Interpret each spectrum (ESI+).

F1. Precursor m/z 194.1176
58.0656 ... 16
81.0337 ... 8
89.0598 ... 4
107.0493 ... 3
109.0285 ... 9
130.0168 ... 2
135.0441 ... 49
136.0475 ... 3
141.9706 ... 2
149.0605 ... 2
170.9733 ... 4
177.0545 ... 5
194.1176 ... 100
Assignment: Composition C11H16NO2+; not identified further. Retention 0.2 min.
Peaks: 58.0656 = C3H8N+; 81.0337 = C5H5O+; 107.0493 = C7H7O+ loss of C4H9NO; 109.0285 = C6H5O2+ loss of C5H11N; 135.0441 = C8H7O2+ loss of C3H9N; 149.0605 = C9H9O2+ loss of C2H7N; 194.1176 = C11H16NO2+ (precursor)
Ranked candidates for C11H16NO2 [M]+: (4-carboxyphenyl)methyl-trimethylazanium, C[N+](C)(C)Cc1ccc(C(=O)O)cc1: 0.30; (3-carboxyphenyl)methyl-trimethylazanium, C[N+](C)(C)Cc1cccc(C(=O)O)c1: 0.04; something else: 0.66

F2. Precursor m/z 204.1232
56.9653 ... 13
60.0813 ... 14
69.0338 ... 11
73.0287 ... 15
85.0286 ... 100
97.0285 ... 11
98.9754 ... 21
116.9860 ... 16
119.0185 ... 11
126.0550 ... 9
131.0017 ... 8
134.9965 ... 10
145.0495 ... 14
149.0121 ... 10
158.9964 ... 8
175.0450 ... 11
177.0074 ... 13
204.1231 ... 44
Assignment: Composition C9H18NO4+; not identified further. Retention 0.3 min.
Peaks: 60.0813 = C3H10N+; 69.0338 = C4H5O+; 73.0287 = C3H5O2+; 85.0286 = C4H5O2+; 97.0285 = C5H5O2+; 126.0550 = C6H8NO2+ loss of C3H10O2; 145.0495 = C6H9O4+ loss of C3H9N; 204.1231 = C9H18NO4+ (precursor)

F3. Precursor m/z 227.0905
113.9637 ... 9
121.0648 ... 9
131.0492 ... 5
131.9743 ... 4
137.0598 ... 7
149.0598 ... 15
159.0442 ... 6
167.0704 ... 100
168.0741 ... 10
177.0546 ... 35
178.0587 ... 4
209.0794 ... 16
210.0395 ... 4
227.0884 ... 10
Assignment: Composition C11H15O5+; not identified further. Retention 0.5 min.
Peaks: 121.0648 = C8H9O+; 131.0492 = C9H7O+ loss of C2H8O4; 137.0598 = C8H9O2+ loss of C3H6O3; 149.0598 = C9H9O2+ loss of C2H6O3; 159.0442 = C10H7O2+ loss of CH8O3; 167.0704 = C9H11O3+ loss of C2H4O2; 177.0546 = C10H9O3+ loss of CH6O2; 209.0794 = C11H13O4+ loss of H2O

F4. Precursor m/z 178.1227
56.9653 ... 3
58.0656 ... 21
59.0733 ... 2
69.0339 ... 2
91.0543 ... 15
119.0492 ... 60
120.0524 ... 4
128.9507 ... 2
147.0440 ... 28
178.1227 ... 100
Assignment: Composition C11H16NO+; not identified further. Retention 0.5 min.
Peaks: 58.0656 = C3H8N+; 91.0543 = C7H7+ loss of C4H9NO; 119.0492 = C8H7O+ loss of C3H9N; 178.1227 = C11H16NO+ (precursor)
Ranked candidates for C11H16NO [M]+: (2-formylphenyl)methyl-trimethylazanium, C[N+](C)(C)Cc1ccccc1C=O: 0.16; trimethyl(phenacyl)azanium, C[N+](C)(C)CC(=O)c1ccccc1: 0.09; (3-formylphenyl)methyl-trimethylazanium, C[N+](C)(C)Cc1cccc(C=O)c1: 0.06; something else: 0.69

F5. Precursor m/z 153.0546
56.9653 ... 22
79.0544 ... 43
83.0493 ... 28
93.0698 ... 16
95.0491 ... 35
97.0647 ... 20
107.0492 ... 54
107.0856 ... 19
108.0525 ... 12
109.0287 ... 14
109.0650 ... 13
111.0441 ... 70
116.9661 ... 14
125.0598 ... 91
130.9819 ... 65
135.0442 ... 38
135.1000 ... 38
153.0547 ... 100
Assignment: Composition C8H9O3+; not identified further. Retention 0.6 min.
Peaks: 79.0544 = C6H7+ loss of C2H2O3; 83.0493 = C5H7O+ loss of C3H2O2; 95.0491 = C6H7O+ loss of C2H2O2; 97.0647 = C6H9O+ loss of C2O2; 107.0492 = C7H7O+ loss of CH2O2; 109.0287 = C6H5O2+ loss of C2H4O; 109.0650 = C7H9O+ loss of CO2; 111.0441 = C6H7O2+ loss of C2H2O; 125.0598 = C7H9O2+ loss of CO; 135.0442 = C8H7O2+ loss of H2O; 153.0547 = C8H9O3+ (precursor)

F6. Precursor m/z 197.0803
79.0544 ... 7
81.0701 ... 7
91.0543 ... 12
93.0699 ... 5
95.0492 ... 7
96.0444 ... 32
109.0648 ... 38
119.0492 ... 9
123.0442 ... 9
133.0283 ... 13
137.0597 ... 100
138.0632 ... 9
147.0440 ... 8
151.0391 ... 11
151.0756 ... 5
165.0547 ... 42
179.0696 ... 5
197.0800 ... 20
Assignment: Composition C10H13O4+; not identified further. Retention 0.6 min.
Peaks: 79.0544 = C6H7+; 81.0701 = C6H9+; 91.0543 = C7H7+; 93.0699 = C7H9+; 95.0492 = C6H7O+; 109.0648 = C7H9O+ loss of C3H4O3; 119.0492 = C8H7O+ loss of C2H6O3; 123.0442 = C7H7O2+ loss of C3H6O2; 133.0283 = C8H5O2+ loss of C2H8O2; 137.0597 = C8H9O2+ loss of C2H4O2; 147.0440 = C9H7O2+ loss of CH6O2; 151.0391 = C8H7O3+ loss of C2H6O; 151.0756 = C9H11O2+ loss of CH2O2; 165.0547 = C9H9O3+ loss of CH4O; 179.0696 = C10H11O3+ loss of H2O; 197.0800 = C10H13O4+ (precursor)

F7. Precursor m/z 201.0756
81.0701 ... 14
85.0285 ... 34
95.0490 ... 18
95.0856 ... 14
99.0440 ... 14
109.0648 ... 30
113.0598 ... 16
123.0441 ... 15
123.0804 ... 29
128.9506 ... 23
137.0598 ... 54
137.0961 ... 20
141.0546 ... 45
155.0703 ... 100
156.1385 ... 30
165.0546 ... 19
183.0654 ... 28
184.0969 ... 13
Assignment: Composition C9H13O5+; not identified further. Retention 0.6 min.
Peaks: 81.0701 = C6H9+; 85.0285 = C4H5O2+; 95.0490 = C6H7O+; 95.0856 = C7H11+; 99.0440 = C5H7O2+; 109.0648 = C7H9O+ loss of C2H4O4; 113.0598 = C6H9O2+ loss of C3H4O3; 123.0441 = C7H7O2+ loss of C2H6O3; 123.0804 = C8H11O+ loss of CH2O4; 137.0598 = C8H9O2+ loss of CH2O2 + H2O; 141.0546 = C7H9O3+ loss of C2H4O2; 155.0703 = C8H11O3+ loss of CH2O2; 165.0546 = C9H9O3+ loss of 2 H2O; 183.0654 = C9H11O4+ loss of H2O

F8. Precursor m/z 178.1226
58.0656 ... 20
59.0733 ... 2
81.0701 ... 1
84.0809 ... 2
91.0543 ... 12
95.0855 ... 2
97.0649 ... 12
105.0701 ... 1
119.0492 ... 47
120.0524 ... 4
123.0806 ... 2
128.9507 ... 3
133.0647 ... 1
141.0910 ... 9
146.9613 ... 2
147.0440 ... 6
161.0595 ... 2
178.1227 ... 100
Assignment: Composition C11H16NO+; not identified further. Retention 0.7 min.
Peaks: 58.0656 = C3H8N+; 91.0543 = C7H7+ loss of C4H9NO; 97.0649 = C6H9O+ loss of C5H7N; 119.0492 = C8H7O+ loss of C3H9N; 123.0806 = C8H11O+ loss of C3H5N; 178.1227 = C11H16NO+ (precursor)
Ranked candidates for C11H16NO [M]+: (3-formylphenyl)methyl-trimethylazanium, C[N+](C)(C)Cc1cccc(C=O)c1: 0.34; (2-formylphenyl)methyl-trimethylazanium, C[N+](C)(C)Cc1ccccc1C=O: 0.27; trimethyl(phenacyl)azanium, C[N+](C)(C)CC(=O)c1ccccc1: 0.16; (4-formylphenyl)methyl-trimethylazanium, C[N+](C)(C)Cc1ccc(C=O)cc1: 0.04; something else: 0.19

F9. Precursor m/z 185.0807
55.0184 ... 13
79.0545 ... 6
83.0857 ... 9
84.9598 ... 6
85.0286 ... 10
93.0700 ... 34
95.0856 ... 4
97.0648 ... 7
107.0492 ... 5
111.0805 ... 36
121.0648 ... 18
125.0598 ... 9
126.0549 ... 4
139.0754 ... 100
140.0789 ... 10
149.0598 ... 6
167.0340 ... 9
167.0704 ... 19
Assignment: Composition C9H13O4+; not identified further. Retention 0.7 min.
Peaks: 55.0184 = C3H3O+; 79.0545 = C6H7+; 83.0857 = C6H11+; 85.0286 = C4H5O2+; 93.0700 = C7H9+ loss of C2H4O4; 97.0648 = C6H9O+ loss of C3H4O3; 107.0492 = C7H7O+ loss of C2H6O3; 111.0805 = C7H11O+ loss of C2H2O3; 121.0648 = C8H9O+ loss of CH2O2 + H2O; 125.0598 = C7H9O2+ loss of C2H4O2; 139.0754 = C8H11O2+ loss of CH2O2; 149.0598 = C9H9O2+ loss of 2 H2O; 167.0704 = C9H11O3+ loss of H2O

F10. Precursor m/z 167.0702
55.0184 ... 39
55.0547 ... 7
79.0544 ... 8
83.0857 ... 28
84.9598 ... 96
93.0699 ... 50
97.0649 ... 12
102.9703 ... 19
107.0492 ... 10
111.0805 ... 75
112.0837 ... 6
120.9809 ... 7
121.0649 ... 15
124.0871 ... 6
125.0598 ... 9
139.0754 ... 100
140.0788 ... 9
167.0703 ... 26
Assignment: Composition C9H11O3+; not identified further. Retention 0.9 min.
Peaks: 55.0184 = C3H3O+; 55.0547 = C4H7+; 79.0544 = C6H7+ loss of C3H4O3; 83.0857 = C6H11+ loss of C3O3; 93.0699 = C7H9+ loss of C2H2O3; 97.0649 = C6H9O+ loss of C3H2O2; 107.0492 = C7H7O+ loss of C2H4O2; 111.0805 = C7H11O+ loss of C2O2; 121.0649 = C8H9O+ loss of CH2O2; 125.0598 = C7H9O2+ loss of C2H2O; 139.0754 = C8H11O2+ loss of CO; 167.0703 = C9H11O3+ (precursor)

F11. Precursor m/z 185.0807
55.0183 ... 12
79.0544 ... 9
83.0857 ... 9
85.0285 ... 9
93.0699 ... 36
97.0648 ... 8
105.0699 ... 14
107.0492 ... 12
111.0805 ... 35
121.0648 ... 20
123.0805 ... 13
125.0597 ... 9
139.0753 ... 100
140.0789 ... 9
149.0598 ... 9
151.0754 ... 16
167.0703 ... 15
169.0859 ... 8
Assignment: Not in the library, but it fragments like 8,9-epoxy-14-oxo-germacra-1,10E,4,5Z,7,11-trienolide (C=C1C(=O)OC2C=C(C)CCC=C(C=O)C3OC3C12) offset by -76.0313 = -C6H4. 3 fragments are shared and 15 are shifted. Likely C9H12O4, observed as [M+H]+. Treat the relationship as a lead only. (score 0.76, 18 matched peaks). Retention 0.9 min.
Peaks: 83.0857 = C6H11+; 93.0699 = C7H9+ loss of C2H4O4; 97.0648 = C6H9O+ loss of C3H4O3; 105.0699 = C8H9+ loss of CH4O4; 111.0805 = C7H11O+ loss of C2H2O3; 121.0648 = C8H9O+ loss of CH2O2 + H2O; 123.0805 = C8H11O+ loss of CH2O3; 139.0753 = C8H11O2+ loss of CH2O2; 149.0598 = C9H9O2+ loss of 2 H2O; 167.0703 = C9H11O3+ loss of H2O

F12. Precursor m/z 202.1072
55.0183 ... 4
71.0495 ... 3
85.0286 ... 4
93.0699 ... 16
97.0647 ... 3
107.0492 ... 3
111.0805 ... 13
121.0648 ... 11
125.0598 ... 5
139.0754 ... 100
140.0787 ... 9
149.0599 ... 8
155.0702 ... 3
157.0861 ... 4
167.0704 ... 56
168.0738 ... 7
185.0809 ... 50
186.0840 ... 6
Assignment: Ion C9H16NO4+, likely [M+NH4]+ of C9H12O4; structure open. Retention 0.9 min.
Peaks: 93.0699 = C7H9+; 111.0805 = C7H11O+ loss of C2H5NO3; 121.0648 = C8H9O+ loss of CH7NO3; 125.0598 = C7H9O2+ loss of C2H7NO2; 139.0754 = C8H11O2+ loss of CH5NO2; 149.0599 = C9H9O2+ loss of 2 H2O + NH3; 157.0861 = C8H13O3+ loss of CH3NO; 167.0704 = C9H11O3+ loss of H2O + NH3; 185.0809 = C9H13O4+ loss of NH3
Ranked candidates for C9H12O4 [M+NH4]+: 6-(5-oxooxolan-2-yl)oxan-2-one, O=C1CCCC(C2CCC(=O)O2)O1: 0.07; CC1(C2CCC(=O)O2)CCC(=O)O1 (in silico): 0.03; something else: 0.90

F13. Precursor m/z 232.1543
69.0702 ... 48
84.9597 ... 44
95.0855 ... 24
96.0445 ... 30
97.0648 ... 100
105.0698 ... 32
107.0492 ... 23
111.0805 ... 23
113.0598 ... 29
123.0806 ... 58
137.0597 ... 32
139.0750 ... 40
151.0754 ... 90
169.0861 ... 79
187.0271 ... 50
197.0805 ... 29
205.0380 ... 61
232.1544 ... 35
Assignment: Composition C11H22NO4+; not identified further. Retention 1.0 min.
Peaks: 69.0702 = C5H9+; 95.0855 = C7H11+; 97.0648 = C6H9O+; 105.0698 = C8H9+; 107.0492 = C7H7O+; 111.0805 = C7H11O+; 113.0598 = C6H9O2+; 123.0806 = C8H11O+; 137.0597 = C8H9O2+ loss of C3H13NO2; 139.0750 = C8H11O2+ loss of C3H11NO2; 151.0754 = C9H11O2+ loss of C2H11NO2; 169.0861 = C9H13O3+ loss of C2H9NO; 232.1544 = C11H22NO4+ (precursor)

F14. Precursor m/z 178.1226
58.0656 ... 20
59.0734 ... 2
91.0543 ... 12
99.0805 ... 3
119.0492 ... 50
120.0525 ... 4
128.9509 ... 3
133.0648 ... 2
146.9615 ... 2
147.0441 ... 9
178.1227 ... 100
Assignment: Composition C11H16NO+; not identified further. Retention 1.0 min.
Peaks: 58.0656 = C3H8N+; 91.0543 = C7H7+ loss of C4H9NO; 99.0805 = C6H11O+ loss of C5H5N; 119.0492 = C8H7O+ loss of C3H9N; 178.1227 = C11H16NO+ (precursor)
Ranked candidates for C11H16NO [M]+: (3-formylphenyl)methyl-trimethylazanium, C[N+](C)(C)Cc1cccc(C=O)c1: 0.17; (2-formylphenyl)methyl-trimethylazanium, C[N+](C)(C)Cc1ccccc1C=O: 0.17; trimethyl(phenacyl)azanium, C[N+](C)(C)CC(=O)c1ccccc1: 0.16; (4-formylphenyl)methyl-trimethylazanium, C[N+](C)(C)Cc1ccc(C=O)cc1: 0.04; something else: 0.46

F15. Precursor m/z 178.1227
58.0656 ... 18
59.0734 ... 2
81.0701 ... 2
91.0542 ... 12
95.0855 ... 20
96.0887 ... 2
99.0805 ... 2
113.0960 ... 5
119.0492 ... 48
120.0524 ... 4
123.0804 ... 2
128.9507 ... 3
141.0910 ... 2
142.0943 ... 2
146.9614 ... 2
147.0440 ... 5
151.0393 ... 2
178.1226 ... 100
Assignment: Composition C11H16NO+; not identified further. Retention 1.2 min.
Peaks: 58.0656 = C3H8N+; 81.0701 = C6H9+ loss of C5H7NO; 91.0542 = C7H7+ loss of C4H9NO; 95.0855 = C7H11+ loss of C4H5NO; 113.0960 = C7H13O+ loss of C4H3N; 119.0492 = C8H7O+ loss of C3H9N; 178.1226 = C11H16NO+ (precursor)
Ranked candidates for C11H16NO [M]+: (3-formylphenyl)methyl-trimethylazanium, C[N+](C)(C)Cc1cccc(C=O)c1: 0.33; (2-formylphenyl)methyl-trimethylazanium, C[N+](C)(C)Cc1ccccc1C=O: 0.27; trimethyl(phenacyl)azanium, C[N+](C)(C)CC(=O)c1ccccc1: 0.16; (4-formylphenyl)methyl-trimethylazanium, C[N+](C)(C)Cc1ccc(C=O)cc1: 0.04; something else: 0.20

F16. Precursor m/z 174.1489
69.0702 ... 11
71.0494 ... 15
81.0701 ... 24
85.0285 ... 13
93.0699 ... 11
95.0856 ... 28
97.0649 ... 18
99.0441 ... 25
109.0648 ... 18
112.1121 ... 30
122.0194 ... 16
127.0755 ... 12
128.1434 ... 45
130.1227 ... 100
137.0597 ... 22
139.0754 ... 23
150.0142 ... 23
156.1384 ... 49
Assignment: Ion C9H20NO2+, likely [M+H]+ of C9H19NO2; structure open. Retention 1.2 min.
Peaks: 69.0702 = C5H9+; 71.0494 = C4H7O+; 81.0701 = C6H9+ loss of C3H11NO2; 85.0285 = C4H5O2+ loss of C5H15N; 93.0699 = C7H9+ loss of C2H11NO2; 95.0856 = C7H11+ loss of C2H9NO2; 97.0649 = C6H9O+ loss of C3H11NO; 112.1121 = C7H14N+ loss of C2H6O2; 128.1434 = C8H18N+ loss of CH2O2; 130.1227 = C7H16NO+ loss of C2H4O; 156.1384 = C9H18NO+ loss of H2O

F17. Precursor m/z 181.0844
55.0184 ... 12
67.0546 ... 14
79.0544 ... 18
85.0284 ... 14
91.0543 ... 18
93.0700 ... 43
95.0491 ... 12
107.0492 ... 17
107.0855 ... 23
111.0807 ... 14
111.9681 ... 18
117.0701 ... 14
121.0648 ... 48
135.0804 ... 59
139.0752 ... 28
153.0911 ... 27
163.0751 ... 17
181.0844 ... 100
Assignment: Composition C10H13O3+; not identified further. Retention 1.2 min.
Peaks: 55.0184 = C3H3O+; 67.0546 = C5H7+; 79.0544 = C6H7+; 85.0284 = C4H5O2+ loss of C6H8O; 91.0543 = C7H7+ loss of C3H6O3; 93.0700 = C7H9+ loss of C3H4O3; 95.0491 = C6H7O+ loss of C4H6O2; 107.0492 = C7H7O+ loss of C3H6O2; 107.0855 = C8H11+ loss of C2H2O3; 111.0807 = C7H11O+ loss of C3H2O2; 117.0701 = C9H9+ loss of CH2O2 + H2O; 121.0648 = C8H9O+ loss of C2H4O2; 135.0804 = C9H11O+ loss of CH2O2; 139.0752 = C8H11O2+ loss of C2H2O; 153.0911 = C9H13O2+ loss of CO; 163.0751 = C10H11O2+ loss of H2O; 181.0844 = C10H13O3+ (precursor)

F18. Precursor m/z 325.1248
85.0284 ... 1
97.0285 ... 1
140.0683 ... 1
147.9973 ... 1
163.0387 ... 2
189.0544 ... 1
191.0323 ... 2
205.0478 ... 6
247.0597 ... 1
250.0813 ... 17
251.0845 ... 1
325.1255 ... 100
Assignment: Ion C14H22NaO7+, likely [M+Na]+ of C14H22O7; structure open. Retention 1.3 min.
Peaks: 85.0284 = C4H5O2+; 97.0285 = C5H5O2+; 163.0387 = C9H7O3+; 189.0544 = C11H9O3+; 191.0323 = C8H8NaO4+; 205.0478 = C9H10NaO4+; 325.1255 = C14H22NaO7+ (precursor)

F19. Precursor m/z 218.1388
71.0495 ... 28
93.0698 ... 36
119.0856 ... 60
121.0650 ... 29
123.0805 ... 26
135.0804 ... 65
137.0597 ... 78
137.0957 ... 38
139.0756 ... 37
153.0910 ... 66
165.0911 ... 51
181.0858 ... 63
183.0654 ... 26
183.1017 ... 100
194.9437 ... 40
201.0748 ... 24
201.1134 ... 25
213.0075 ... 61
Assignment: Ion C10H20NO4+, likely [M+NH4]+ of C10H16O4; structure open. Retention 1.3 min.
Peaks: 71.0495 = C4H7O+; 93.0698 = C7H9+; 119.0856 = C9H11+ loss of CH9NO4; 121.0650 = C8H9O+ loss of C2H11NO3; 123.0805 = C8H11O+ loss of C2H9NO3; 135.0804 = C9H11O+ loss of CH9NO3; 137.0597 = C8H9O2+ loss of C2H11NO2; 137.0957 = C9H13O+ loss of CH7NO3; 139.0756 = C8H11O2+ loss of C2H9NO2; 153.0910 = C9H13O2+ loss of CH7NO2; 165.0911 = C10H13O2+ loss of 2 H2O + NH3; 183.1017 = C10H15O3+ loss of H2O + NH3; 201.1134 = C10H17O4+ loss of NH3

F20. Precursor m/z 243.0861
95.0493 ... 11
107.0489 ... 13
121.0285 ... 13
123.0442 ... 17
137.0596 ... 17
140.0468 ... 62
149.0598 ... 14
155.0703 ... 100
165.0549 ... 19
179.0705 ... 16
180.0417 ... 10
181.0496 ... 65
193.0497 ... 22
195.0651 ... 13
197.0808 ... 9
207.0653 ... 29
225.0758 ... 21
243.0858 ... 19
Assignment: Ion C11H15O6+, likely [M+H]+ of C11H14O6; structure open. Likely class: Organooxygen compounds. Retention 1.3 min.
Peaks: 95.0493 = C6H7O+; 107.0489 = C7H7O+; 121.0285 = C7H5O2+; 123.0442 = C7H7O2+; 137.0596 = C8H9O2+; 149.0598 = C9H9O2+ loss of C2H6O4; 155.0703 = C8H11O3+ loss of C3H4O3; 165.0549 = C9H9O3+ loss of C2H6O3; 179.0705 = C10H11O3+ loss of CH2O2 + H2O; 181.0496 = C9H9O4+ loss of C2H6O2; 193.0497 = C10H9O4+ loss of CH6O2; 195.0651 = C10H11O4+ loss of CH4O2; 197.0808 = C10H13O4+ loss of CH2O2; 207.0653 = C11H11O4+ loss of 2 H2O; 225.0758 = C11H13O5+ loss of H2O; 243.0858 = C11H15O6+ (precursor)
Ranked candidates for C11H14O6 [M+H]+: 2,3-dihydroxy-1-(4-hydroxy-3,5-dimethoxyphenyl)propan-1-one, COc1cc(C(=O)C(O)CO)cc(OC)c1O: 0.48; methyl 2-hydroxy-2-(4-hydroxy-3,5-dimethoxyphenyl)acetate, COC(=O)C(O)c1cc(OC)c(O)c(OC)c1: 0.04; something else: 0.48

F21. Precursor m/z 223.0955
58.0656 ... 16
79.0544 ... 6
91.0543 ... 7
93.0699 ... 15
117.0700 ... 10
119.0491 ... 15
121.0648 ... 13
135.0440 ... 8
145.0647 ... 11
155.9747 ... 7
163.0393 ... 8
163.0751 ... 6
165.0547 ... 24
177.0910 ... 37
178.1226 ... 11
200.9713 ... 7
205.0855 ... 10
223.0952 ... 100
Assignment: Ion C12H15O4+, likely [M+H]+ of C12H14O4; structure open. Retention 1.4 min.
Peaks: 79.0544 = C6H7+; 91.0543 = C7H7+; 93.0699 = C7H9+; 117.0700 = C9H9+; 119.0491 = C8H7O+; 121.0648 = C8H9O+; 135.0440 = C8H7O2+ loss of C4H8O2; 145.0647 = C10H9O+ loss of C2H6O3; 163.0393 = C9H7O3+ loss of C3H8O; 163.0751 = C10H11O2+ loss of C2H4O2; 165.0547 = C9H9O3+ loss of C3H6O; 177.0910 = C11H13O2+ loss of CH2O2; 205.0855 = C12H13O3+ loss of H2O; 223.0952 = C12H15O4+ (precursor)

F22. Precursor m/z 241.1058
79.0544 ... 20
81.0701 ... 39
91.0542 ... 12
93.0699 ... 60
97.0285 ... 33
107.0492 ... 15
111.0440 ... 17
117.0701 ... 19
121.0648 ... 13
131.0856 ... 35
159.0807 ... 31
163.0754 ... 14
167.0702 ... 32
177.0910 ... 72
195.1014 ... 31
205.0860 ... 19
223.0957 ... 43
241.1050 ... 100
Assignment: Ion formula probably C12H17O5+. Retention 1.5 min.
Peaks: 79.0544 = C6H7+; 81.0701 = C6H9+; 91.0542 = C7H7+; 93.0699 = C7H9+; 97.0285 = C5H5O2+; 107.0492 = C7H7O+; 111.0440 = C6H7O2+; 117.0701 = C9H9+; 121.0648 = C8H9O+; 131.0856 = C10H11+; 159.0807 = C11H11O+ loss of CH6O4; 163.0754 = C10H11O2+ loss of C2H6O3; 167.0702 = C9H11O3+ loss of C3H6O2; 177.0910 = C11H13O2+ loss of CH2O2 + H2O; 195.1014 = C11H15O3+ loss of CH2O2; 205.0860 = C12H13O3+ loss of 2 H2O; 223.0957 = C12H15O4+ loss of H2O; 241.1050 = C12H17O5+ (precursor)

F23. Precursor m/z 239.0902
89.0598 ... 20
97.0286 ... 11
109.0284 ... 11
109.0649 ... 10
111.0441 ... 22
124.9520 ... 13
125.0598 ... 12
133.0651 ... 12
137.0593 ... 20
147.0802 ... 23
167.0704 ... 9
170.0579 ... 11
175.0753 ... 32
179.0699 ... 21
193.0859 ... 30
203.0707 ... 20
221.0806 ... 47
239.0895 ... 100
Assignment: Composition C12H15O5+; not identified further. Retention 1.5 min.
Peaks: 89.0598 = C4H9O2+; 97.0286 = C5H5O2+; 109.0284 = C6H5O2+; 109.0649 = C7H9O+; 111.0441 = C6H7O2+; 125.0598 = C7H9O2+; 133.0651 = C9H9O+; 137.0593 = C8H9O2+; 147.0802 = C10H11O+ loss of C2H4O4; 167.0704 = C9H11O3+ loss of C3H4O2; 175.0753 = C11H11O2+ loss of CH2O2 + H2O; 179.0699 = C10H11O3+ loss of C2H4O2; 193.0859 = C11H13O3+ loss of CH2O2; 203.0707 = C12H11O3+ loss of 2 H2O; 221.0806 = C12H13O4+ loss of H2O; 239.0895 = C12H15O5+ (precursor)

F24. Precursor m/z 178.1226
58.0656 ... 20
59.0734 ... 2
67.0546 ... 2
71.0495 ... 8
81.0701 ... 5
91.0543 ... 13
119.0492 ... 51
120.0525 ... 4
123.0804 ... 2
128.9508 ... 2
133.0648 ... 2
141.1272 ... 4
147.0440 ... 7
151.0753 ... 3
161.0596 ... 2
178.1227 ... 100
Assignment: Composition C11H16NO+; not identified further. Retention 1.5 min.
Peaks: 58.0656 = C3H8N+; 67.0546 = C5H7+; 71.0495 = C4H7O+; 81.0701 = C6H9+ loss of C5H7NO; 91.0543 = C7H7+ loss of C4H9NO; 119.0492 = C8H7O+ loss of C3H9N; 133.0648 = C9H9O+ loss of C2H7N; 178.1227 = C11H16NO+ (precursor)
Ranked candidates for C11H16NO [M]+: (2-formylphenyl)methyl-trimethylazanium, C[N+](C)(C)Cc1ccccc1C=O: 0.16; trimethyl(phenacyl)azanium, C[N+](C)(C)CC(=O)c1ccccc1: 0.09; (3-formylphenyl)methyl-trimethylazanium, C[N+](C)(C)Cc1cccc(C=O)c1: 0.06; something else: 0.69

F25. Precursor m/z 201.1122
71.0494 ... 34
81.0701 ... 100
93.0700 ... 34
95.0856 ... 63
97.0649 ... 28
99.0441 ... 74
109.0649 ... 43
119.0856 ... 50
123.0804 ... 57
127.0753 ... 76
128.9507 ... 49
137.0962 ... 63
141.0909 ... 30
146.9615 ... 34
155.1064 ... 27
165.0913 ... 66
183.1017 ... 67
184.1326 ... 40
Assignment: Composition C10H17O4+; not identified further. Retention 1.5 min.
Peaks: 71.0494 = C4H7O+; 81.0701 = C6H9+; 93.0700 = C7H9+; 95.0856 = C7H11+; 97.0649 = C6H9O+; 99.0441 = C5H7O2+; 109.0649 = C7H9O+ loss of C3H8O3; 119.0856 = C9H11+ loss of CH6O4; 123.0804 = C8H11O+ loss of C2H6O3; 127.0753 = C7H11O2+ loss of C3H6O2; 137.0962 = C9H13O+ loss of CH2O2 + H2O; 141.0909 = C8H13O2+ loss of C2H4O2; 155.1064 = C9H15O2+ loss of CH2O2; 165.0913 = C10H13O2+ loss of 2 H2O; 183.1017 = C10H15O3+ loss of H2O

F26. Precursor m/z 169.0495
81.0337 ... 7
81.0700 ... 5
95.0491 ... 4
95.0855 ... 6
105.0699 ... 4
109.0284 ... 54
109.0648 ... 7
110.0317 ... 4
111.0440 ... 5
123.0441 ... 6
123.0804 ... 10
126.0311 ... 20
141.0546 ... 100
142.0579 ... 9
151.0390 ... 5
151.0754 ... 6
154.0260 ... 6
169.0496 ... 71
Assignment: Ion C8H9O4+, likely [M+H]+ of C8H8O4; structure open. Retention 1.6 min.
Peaks: 81.0337 = C5H5O+ loss of C3H4O3; 81.0700 = C6H9+ loss of C2O4; 109.0284 = C6H5O2+ loss of C2H4O2; 111.0440 = C6H7O2+ loss of C2H2O2; 123.0441 = C7H7O2+ loss of CH2O2; 141.0546 = C7H9O3+ loss of CO; 151.0390 = C8H7O3+ loss of H2O; 169.0496 = C8H9O4+ (precursor)
Ranked candidates for C8H8O4 [M+H]+: 2,6-Dimethoxyquinone, COC1=CC(=O)C=C(OC)C1=O: 0.30; 2,5-Dimethoxy-1,4-benzoquinone, COC1=CC(=O)C(OC)=CC1=O: 0.17; 4,5-dimethoxycyclohexa-3,5-diene-1,2-dione, COC1=CC(=O)C(=O)C=C1OC: 0.09; 3,5-dimethoxycyclohexa-3,5-diene-1,2-dione, COC1=CC(=O)C(=O)C(OC)=C1: 0.05; something else: 0.39

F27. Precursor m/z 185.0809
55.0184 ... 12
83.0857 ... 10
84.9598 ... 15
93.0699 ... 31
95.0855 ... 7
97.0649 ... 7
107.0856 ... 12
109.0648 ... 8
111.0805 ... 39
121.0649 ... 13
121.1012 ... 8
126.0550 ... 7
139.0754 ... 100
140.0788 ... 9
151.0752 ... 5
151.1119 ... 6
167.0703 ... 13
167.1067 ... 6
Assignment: Ion C9H13O4+, likely [M+H]+ of C9H12O4; structure open. Retention 1.6 min.
Peaks: 55.0184 = C3H3O+; 83.0857 = C6H11+; 93.0699 = C7H9+ loss of C2H4O4; 95.0855 = C7H11+ loss of C2H2O4; 97.0649 = C6H9O+ loss of C3H4O3; 107.0856 = C8H11+ loss of CH2O4; 109.0648 = C7H9O+ loss of C2H4O3; 111.0805 = C7H11O+ loss of C2H2O3; 121.0649 = C8H9O+ loss of CH2O2 + H2O; 139.0754 = C8H11O2+ loss of CH2O2; 167.0703 = C9H11O3+ loss of H2O

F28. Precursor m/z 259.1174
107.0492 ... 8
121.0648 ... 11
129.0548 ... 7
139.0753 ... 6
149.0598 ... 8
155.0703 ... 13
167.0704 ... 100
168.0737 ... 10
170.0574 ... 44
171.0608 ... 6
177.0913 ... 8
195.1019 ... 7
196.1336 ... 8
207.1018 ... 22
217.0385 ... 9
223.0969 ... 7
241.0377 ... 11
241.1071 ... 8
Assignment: Ion C12H19O6+, likely [M+H]+ of C12H18O6; structure open. Retention 1.6 min.
Peaks: 107.0492 = C7H7O+; 121.0648 = C8H9O+; 129.0548 = C6H9O3+; 139.0753 = C8H11O2+; 149.0598 = C9H9O2+; 155.0703 = C8H11O3+; 167.0704 = C9H11O3+ loss of C3H8O3; 177.0913 = C11H13O2+ loss of CH6O4; 195.1019 = C11H15O3+ loss of CH2O2 + H2O; 223.0969 = C12H15O4+ loss of 2 H2O; 241.1071 = C12H17O5+ loss of H2O

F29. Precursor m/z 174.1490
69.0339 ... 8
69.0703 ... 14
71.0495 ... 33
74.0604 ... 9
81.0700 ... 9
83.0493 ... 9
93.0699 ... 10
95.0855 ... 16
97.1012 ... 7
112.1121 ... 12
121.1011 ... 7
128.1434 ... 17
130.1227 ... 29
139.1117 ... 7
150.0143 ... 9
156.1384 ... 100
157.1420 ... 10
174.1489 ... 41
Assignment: Composition C9H20NO2+; not identified further. Retention 1.7 min.
Peaks: 69.0339 = C4H5O+; 69.0703 = C5H9+; 71.0495 = C4H7O+; 74.0604 = C3H8NO+; 81.0700 = C6H9+ loss of C3H11NO2; 83.0493 = C5H7O+ loss of C4H13NO; 93.0699 = C7H9+ loss of C2H11NO2; 95.0855 = C7H11+ loss of C2H9NO2; 97.1012 = C7H13+ loss of C2H7NO2; 112.1121 = C7H14N+ loss of C2H6O2; 128.1434 = C8H18N+ loss of CH2O2; 130.1227 = C7H16NO+ loss of C2H4O; 139.1117 = C9H15O+ loss of H2O + NH3; 156.1384 = C9H18NO+ loss of H2O; 174.1489 = C9H20NO2+ (precursor)

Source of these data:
Sample origin: Mus musculus
Acquired on: Q Exactive
Preparation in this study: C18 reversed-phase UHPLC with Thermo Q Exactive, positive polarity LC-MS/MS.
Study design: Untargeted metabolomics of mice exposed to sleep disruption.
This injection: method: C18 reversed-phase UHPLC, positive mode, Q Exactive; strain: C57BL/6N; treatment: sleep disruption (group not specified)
Project: ONR MouseStudy
